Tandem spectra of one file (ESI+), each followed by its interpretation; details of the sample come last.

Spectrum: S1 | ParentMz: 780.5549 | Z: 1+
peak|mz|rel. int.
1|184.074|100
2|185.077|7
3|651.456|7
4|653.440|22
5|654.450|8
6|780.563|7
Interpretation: Fragments are those of a phosphatidylcholine. Mass fits PC 36:5, C44H78NO8P, as [M+H]+. Sum composition; the individual chains are not resolved. Observed at 9.2 min.

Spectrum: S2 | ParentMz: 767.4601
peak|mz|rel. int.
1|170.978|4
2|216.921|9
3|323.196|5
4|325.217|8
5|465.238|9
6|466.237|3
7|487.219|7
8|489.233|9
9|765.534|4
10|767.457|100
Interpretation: No annotation. Observed at 10.9 min.

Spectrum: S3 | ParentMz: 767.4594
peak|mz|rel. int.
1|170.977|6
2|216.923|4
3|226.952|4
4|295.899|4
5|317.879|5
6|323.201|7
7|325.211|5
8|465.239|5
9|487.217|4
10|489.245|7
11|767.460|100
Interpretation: Unknown. Observed at 11.5 min.

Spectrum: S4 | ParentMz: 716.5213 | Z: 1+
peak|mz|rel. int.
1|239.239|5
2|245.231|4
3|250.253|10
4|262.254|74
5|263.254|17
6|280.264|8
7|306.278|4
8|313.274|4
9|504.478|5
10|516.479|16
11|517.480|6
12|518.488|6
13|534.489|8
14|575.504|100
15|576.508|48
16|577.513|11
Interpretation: [M+H]+ of PE 34:2, C39H74NO8P (rule-based lipid annotation). Only the total of carbons and double bonds is known. Observed at 9.9 min.

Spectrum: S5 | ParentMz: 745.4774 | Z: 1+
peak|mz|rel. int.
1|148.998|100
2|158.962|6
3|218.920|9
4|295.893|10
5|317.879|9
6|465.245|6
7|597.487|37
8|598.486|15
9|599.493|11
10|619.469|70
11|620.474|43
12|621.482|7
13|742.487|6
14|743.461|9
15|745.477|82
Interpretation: C41H71NaO8P+; most likely C41H71O8P as [M+Na]+. No structure assigned. Likely class: Glycerophospholipids. (p = 0.93). Observed at 11.5 min.
Candidates for C41H71O8P [M+Na]+, with the chance of each: CCC=CCC=CCC=CCCCCCCCC(=O)OC(COC(=O)CCCCCCCC=CCC=CCCCCC)COP(=O)(O)OCC (30%); other (70%)

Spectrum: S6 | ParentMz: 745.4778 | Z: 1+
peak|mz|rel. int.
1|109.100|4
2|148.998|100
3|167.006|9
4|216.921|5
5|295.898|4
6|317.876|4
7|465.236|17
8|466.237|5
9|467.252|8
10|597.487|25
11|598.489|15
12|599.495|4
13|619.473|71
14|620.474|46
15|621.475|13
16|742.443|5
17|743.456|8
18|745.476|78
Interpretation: C41H71NaO8P+; most likely C41H71O8P as [M+Na]+. No structure assigned. Likely class: Glycerophospholipids. (p = 0.94). Observed at 11.0 min.
Candidates for C41H71O8P [M+Na]+, with the chance of each: CCC=CCC=CCC=CCCCCCCCC(=O)OC(COC(=O)CCCCCCCC=CCC=CCCCCC)COP(=O)(O)OCC (30%); other (70%)

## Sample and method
Source given for the study: food metagenome
Instrument: maXis
Study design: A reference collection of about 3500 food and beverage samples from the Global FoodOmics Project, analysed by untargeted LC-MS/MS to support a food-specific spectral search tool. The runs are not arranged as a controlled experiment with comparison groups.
Sample: extract: ethanol; material: food and beverage; method: C18 RP-UHPLC, Bruker maXis Impact Q-TOF, positive mode LC-MS/MS
Title: Global Foodomics dataset 3500
Keywords: food
